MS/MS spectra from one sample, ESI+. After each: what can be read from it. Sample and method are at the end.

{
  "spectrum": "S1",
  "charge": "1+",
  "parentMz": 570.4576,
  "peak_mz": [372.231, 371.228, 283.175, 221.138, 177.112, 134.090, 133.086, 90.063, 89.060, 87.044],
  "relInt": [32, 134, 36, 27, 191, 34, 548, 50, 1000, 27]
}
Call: Likely formula C29H60O9 ([M+NH4]+, ion C29H64NO9+). tR 6.2 min.
Peak formulas, by exact mass: 89.060 C4H9O2+ | 133.086 C6H13O3+ | 177.112 C8H17O4+ | 371.228 C16H35O9+
Ranked candidates for C29H60O9 [M+NH4]+: CCCCCCCCCCCC(C)OCCOCCOCCOCCOCCOCCOCCOCCO, p=26% | CCCCCCCCCCCCCOCCOCCOCCOCCOCCOCCOCCOCCO, p=14% | CCCCCCCCCCC(CC)OCCOCCOCCOCCOCCOCCOCCOCCO (in silico), p=4% | CCCCCCC(CCCCCC)OCCOCCOCCOCCOCCOCCOCCOCCO (in silico), p=3% | something else, p=53%

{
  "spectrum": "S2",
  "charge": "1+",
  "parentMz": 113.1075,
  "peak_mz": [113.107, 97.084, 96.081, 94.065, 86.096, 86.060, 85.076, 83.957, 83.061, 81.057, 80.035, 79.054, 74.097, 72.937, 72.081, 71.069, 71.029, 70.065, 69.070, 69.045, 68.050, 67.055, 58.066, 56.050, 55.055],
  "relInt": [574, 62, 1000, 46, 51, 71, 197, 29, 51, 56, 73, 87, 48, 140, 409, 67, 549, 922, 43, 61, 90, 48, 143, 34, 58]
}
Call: Composition C6H13N2+; not identified further. tR 4.0 min.
Peak formulas, by exact mass: 55.055 C4H7+ (loss of C2H6N2) | 58.066 C3H8N+ (loss of C3H5N) | 67.055 C5H7+ (loss of CH6N2) | 68.050 C4H6N+ (loss of C2H7N) | 69.045 C3H5N2+ (loss of C3H8) | 69.070 C5H9+ (loss of CH4N2) | 70.065 C4H8N+ (loss of C2H5N) | 72.081 C4H10N+ (loss of C2H3N) | 74.097 C4H12N+ (loss of C2HN) | 83.061 C4H7N2+ (loss of C2H6) | 85.076 C4H9N2+ (loss of C2H4) | 86.096 C5H12N+ (loss of HCN) | 96.081 C6H10N+ (loss of NH3) | 113.107 precursor

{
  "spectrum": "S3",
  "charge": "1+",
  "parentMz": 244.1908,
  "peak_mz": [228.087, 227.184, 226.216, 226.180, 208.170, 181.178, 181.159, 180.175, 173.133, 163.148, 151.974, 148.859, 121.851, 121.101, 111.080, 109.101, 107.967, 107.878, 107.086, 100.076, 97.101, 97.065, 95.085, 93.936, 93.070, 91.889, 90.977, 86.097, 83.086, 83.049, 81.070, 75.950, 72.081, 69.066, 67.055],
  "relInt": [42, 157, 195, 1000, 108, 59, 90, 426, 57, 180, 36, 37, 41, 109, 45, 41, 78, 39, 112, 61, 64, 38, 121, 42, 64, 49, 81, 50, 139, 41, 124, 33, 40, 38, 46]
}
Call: Likely formula C13H25NO3 ([M+H]+, ion C13H26NO3+). Class: Fatty Acyls. tR 3.8 min.
Peak formulas, by exact mass: 67.055 C5H7+ | 72.081 C4H10N+ | 81.070 C6H9+ | 83.049 C5H7O+ | 83.086 C6H11+ | 86.097 C5H12N+ | 93.070 C7H9+ | 95.085 C7H11+ | 97.101 C7H13+ | 100.076 C5H10NO+ | 107.086 C8H11+ | 109.101 C8H13+ | 111.080 C7H11O+ | 121.101 C9H13+ | 163.148 C12H19+ (loss of CH7NO3) | 173.133 C13H17+ (loss of H9NO3) | 180.175 C12H22N+ (loss of CH2O2 + H2O) | 181.159 C12H21O+ (loss of CH5NO2) | 208.170 C13H22NO+ (loss of 2 H2O) | 226.180 C13H24NO2+ (loss of H2O)
Ranked candidates for C13H25NO3 [M+H]+: 13-amino-13-oxotridecanoic acid, NC(=O)CCCCCCCCCCCC(=O)O (in silico), p=21% | something else, p=79%

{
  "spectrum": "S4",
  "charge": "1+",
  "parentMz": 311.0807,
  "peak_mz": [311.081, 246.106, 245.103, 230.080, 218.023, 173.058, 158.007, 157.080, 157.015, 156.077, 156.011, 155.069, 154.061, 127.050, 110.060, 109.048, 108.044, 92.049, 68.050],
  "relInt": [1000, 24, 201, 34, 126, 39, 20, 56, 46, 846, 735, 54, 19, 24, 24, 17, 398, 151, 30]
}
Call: C12H14N4O4S, seen as [M+H]+. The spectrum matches Sulfadimethoxine, COc1cc(NS(=O)(=O)c2ccc(N)cc2)nc(OC)n1 (MSI level 2). Could also be Sulfadoxine (COc1ncnc(NS(=O)(=O)c2ccc(N)cc2)c1OC). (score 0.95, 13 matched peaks). tR 3.4 min.
Peak formulas, by exact mass: 92.049 C6H6N+ | 108.044 C6H6NO+ | 110.060 C6H8NO+ | 127.050 C5H7N2O2+ | 154.061 C6H8N3O2+ | 156.011 C6H6NO2S+ | 156.077 C6H10N3O2+ | 218.023 C6H8N3O4S+ (loss of C6H7N) | 245.103 C12H13N4O2+ (loss of H2O2S) | 311.081 precursor

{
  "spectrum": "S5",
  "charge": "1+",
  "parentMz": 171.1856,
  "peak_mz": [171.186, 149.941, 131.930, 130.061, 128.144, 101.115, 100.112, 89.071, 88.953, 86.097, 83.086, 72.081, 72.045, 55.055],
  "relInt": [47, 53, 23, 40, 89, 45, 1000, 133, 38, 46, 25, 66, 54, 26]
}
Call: Likely formula C10H22N2 ([M+H]+, ion C10H23N2+). tR 5.9 min.
Peak formulas, by exact mass: 72.081 C4H10N+ (loss of C6H13N) | 86.097 C5H12N+ (loss of C5H11N) | 100.112 C6H14N+ (loss of C4H9N) | 128.144 C8H18N+ (loss of C2H5N) | 171.186 precursor

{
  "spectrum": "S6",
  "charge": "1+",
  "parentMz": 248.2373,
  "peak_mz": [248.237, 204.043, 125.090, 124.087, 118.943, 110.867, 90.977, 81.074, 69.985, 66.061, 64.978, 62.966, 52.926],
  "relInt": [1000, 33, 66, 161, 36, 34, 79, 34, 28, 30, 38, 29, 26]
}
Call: Not annotated. tR 4.5 min.

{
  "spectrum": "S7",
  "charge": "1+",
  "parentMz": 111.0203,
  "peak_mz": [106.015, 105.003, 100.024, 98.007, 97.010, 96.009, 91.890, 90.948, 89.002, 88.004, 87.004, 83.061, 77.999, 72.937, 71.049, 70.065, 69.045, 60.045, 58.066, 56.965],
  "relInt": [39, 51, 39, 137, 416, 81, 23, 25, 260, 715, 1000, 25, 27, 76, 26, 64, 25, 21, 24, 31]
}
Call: No annotation. tR 5.6 min.

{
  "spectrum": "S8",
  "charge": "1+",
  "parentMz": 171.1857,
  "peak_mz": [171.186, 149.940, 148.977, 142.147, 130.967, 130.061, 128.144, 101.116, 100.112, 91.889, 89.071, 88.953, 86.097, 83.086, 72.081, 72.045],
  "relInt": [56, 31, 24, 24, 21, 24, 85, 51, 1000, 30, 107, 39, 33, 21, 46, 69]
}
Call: Likely formula C10H22N2 ([M+H]+, ion C10H23N2+). tR 5.6 min.
Peak formulas, by exact mass: 72.081 C4H10N+ (loss of C6H13N) | 100.112 C6H14N+ (loss of C4H9N) | 128.144 C8H18N+ (loss of C2H5N) | 171.186 precursor

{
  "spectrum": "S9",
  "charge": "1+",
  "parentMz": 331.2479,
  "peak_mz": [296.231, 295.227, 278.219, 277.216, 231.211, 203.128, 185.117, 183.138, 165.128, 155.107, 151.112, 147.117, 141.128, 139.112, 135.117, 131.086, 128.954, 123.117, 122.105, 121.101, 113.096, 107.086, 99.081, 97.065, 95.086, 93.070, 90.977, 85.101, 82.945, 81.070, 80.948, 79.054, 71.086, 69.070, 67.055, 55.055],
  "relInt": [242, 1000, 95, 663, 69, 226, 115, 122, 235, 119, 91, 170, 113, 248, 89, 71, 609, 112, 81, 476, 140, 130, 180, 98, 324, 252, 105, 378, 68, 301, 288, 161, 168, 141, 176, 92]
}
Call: Likely formula C18H34O5 ([M+H]+, ion C18H35O5+). tR 4.1 min.
Peak formulas, by exact mass: 55.055 C4H7+ | 67.055 C5H7+ | 69.070 C5H9+ | 71.086 C5H11+ | 79.054 C6H7+ | 81.070 C6H9+ | 85.101 C6H13+ | 93.070 C7H9+ | 95.086 C7H11+ | 97.065 C6H9O+ | 99.081 C6H11O+ | 107.086 C8H11+ | 113.096 C7H13O+ | 121.101 C9H13+ | 123.117 C9H15+ | 131.086 C10H11+ | 135.117 C10H15+ | 139.112 C9H15O+ | 141.128 C9H17O+ | 147.117 C11H15+ | 151.112 C10H15O+ | 155.107 C9H15O2+ | 165.128 C11H17O+ | 183.138 C11H19O2+ | 185.117 C10H17O3+ | 203.128 C10H19O4+ | 231.211 C17H27+ | 277.216 C18H29O2+ (loss of 3 H2O) | 295.227 C18H31O3+ (loss of 2 H2O)

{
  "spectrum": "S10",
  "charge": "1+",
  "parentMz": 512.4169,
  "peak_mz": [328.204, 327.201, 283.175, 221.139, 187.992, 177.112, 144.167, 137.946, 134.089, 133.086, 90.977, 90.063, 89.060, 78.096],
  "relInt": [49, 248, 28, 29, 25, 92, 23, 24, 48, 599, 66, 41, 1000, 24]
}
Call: Likely formula C26H54O8 ([M+NH4]+, ion C26H58NO8+). tR 5.9 min.
Peak formulas, by exact mass: 89.060 C4H9O2+ | 133.086 C6H13O3+ | 177.112 C8H17O4+ | 327.201 C14H31O8+
Ranked candidates for C26H54O8 [M+NH4]+: Dodecylheptaglycol, CCCCCCCCCCCCOCCOCCOCCOCCOCCOCCOCCO, p=30% | CCCCCCCCCCC(C)OCCOCCOCCOCCOCCOCCOCCO (in silico), p=5% | something else, p=65%

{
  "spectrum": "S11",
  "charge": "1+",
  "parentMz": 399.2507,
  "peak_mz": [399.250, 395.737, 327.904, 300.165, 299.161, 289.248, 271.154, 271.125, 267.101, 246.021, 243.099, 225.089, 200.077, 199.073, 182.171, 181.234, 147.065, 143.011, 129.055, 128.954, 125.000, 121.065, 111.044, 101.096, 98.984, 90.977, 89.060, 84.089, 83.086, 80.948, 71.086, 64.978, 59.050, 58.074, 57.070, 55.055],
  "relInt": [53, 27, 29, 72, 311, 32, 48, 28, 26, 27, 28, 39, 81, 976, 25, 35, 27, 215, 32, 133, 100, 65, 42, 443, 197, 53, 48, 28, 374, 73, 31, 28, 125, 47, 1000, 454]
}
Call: Best structure, with high confidence: Tri(butoxyethyl)phosphate, CCCCOCCOP(=O)(OCCOCCCC)OCCOCCCC (C18H39O7P, [M+H]+). Class: Organic phosphoric acids and derivatives. tR 5.6 min.
Peak formulas, by exact mass: 55.055 C4H7+ | 57.070 C4H9+ | 59.050 C3H7O+ | 83.086 C6H11+ | 89.060 C4H9O2+ | 98.984 H4O4P+ | 101.096 C6H13O+ | 111.044 C6H7O2+ | 121.065 C8H9O+ | 125.000 C2H6O4P+ | 143.011 C2H8O5P+ | 199.073 C6H16O5P+ | 299.161 C12H28O6P+ | 399.250 precursor
Ranked candidates for C18H39O7P [M+H]+: Tri(butoxyethyl)phosphate, CCCCOCCOP(=O)(OCCOCCCC)OCCOCCCC, p=95% | something else, p=5%

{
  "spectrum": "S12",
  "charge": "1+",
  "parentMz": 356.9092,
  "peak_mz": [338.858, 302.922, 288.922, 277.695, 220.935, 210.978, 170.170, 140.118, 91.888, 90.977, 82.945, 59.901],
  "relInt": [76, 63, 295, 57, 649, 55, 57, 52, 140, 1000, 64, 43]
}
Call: Not annotated. tR 5.5 min.

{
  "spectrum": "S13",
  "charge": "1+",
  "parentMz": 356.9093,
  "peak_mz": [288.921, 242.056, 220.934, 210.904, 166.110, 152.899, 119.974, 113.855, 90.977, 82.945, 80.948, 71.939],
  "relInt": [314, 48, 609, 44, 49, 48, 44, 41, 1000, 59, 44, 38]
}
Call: No annotation. tR 4.6 min.

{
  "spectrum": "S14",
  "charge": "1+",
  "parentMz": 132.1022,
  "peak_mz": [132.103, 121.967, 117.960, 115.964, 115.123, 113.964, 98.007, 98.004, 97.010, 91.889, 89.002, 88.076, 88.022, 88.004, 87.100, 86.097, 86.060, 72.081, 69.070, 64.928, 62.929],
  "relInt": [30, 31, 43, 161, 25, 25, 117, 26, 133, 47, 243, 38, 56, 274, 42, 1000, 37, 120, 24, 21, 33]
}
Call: Likely formula C6H13NO2 ([M+H]+, ion C6H14NO2+). tR 5.3 min.
Peak formulas, by exact mass: 72.081 C4H10N+ (loss of C2H4O2) | 86.097 C5H12N+ (loss of CH2O2) | 132.103 precursor
Ranked candidates for C6H13NO2 [M+H]+: Leucine, CC(C)CC(N)C(=O)O, p=13% | Isoleucine, CCC(C)C(N)C(=O)O, p=6% | Norleucine, CCCCC(N)C(=O)O, p=4% | something else, p=77%

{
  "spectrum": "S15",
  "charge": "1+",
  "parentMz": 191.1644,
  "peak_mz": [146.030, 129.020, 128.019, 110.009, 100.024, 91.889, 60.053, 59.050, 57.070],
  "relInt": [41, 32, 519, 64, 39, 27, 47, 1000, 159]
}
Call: Likely formula C10H22O3 ([M+H]+, ion C10H23O3+). tR 3.6 min.
Peak formulas, by exact mass: 57.070 C4H9+ | 59.050 C3H7O+
Ranked candidates for C10H22O3 [M+H]+: 1-(1-butoxypropan-2-yloxy)propan-2-ol, CCCCOCC(C)OCC(C)O, p=27% | 2-(2-butoxypropoxy)propan-1-ol, CCCCOC(C)COC(C)CO, p=5% | 3-(3-butoxypropoxy)propan-1-ol, CCCCOCCCOCCCO (in silico), p=3% | 1-(2-butoxypropoxy)propan-2-ol, CCCCOC(C)COCC(C)O, p=3% | something else, p=62%

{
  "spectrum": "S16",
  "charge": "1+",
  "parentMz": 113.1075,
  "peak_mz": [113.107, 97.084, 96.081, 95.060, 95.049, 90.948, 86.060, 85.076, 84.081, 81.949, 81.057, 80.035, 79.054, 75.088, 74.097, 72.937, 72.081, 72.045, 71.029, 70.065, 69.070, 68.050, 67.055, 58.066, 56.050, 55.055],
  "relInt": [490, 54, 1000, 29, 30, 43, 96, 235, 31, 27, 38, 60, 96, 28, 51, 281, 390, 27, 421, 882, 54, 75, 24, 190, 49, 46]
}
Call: Composition C6H13N2+; not identified further. tR 3.5 min.
Peak formulas, by exact mass: 55.055 C4H7+ (loss of C2H6N2) | 56.050 C3H6N+ (loss of C3H7N) | 58.066 C3H8N+ (loss of C3H5N) | 68.050 C4H6N+ (loss of C2H7N) | 69.070 C5H9+ (loss of CH4N2) | 70.065 C4H8N+ (loss of C2H5N) | 72.081 C4H10N+ (loss of C2H3N) | 74.097 C4H12N+ (loss of C2HN) | 85.076 C4H9N2+ (loss of C2H4) | 96.081 C6H10N+ (loss of NH3) | 113.107 precursor

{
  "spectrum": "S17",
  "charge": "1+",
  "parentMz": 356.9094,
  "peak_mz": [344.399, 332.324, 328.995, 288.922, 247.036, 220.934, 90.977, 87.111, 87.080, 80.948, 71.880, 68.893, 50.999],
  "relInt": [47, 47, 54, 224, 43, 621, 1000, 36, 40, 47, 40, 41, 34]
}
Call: Unassigned. tR 4.4 min.

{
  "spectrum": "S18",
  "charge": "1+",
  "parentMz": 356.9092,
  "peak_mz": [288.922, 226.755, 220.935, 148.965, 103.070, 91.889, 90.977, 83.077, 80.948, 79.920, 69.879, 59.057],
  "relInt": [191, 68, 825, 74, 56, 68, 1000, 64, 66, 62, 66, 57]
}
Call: Unassigned. tR 3.6 min.

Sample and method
Mass spectrometer: Q Exactive
Study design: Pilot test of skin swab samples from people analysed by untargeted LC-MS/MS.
Method: Q Exactive, LC-MS/MS
Run type: blank
Title: CMI Loreal pilot swab samples test
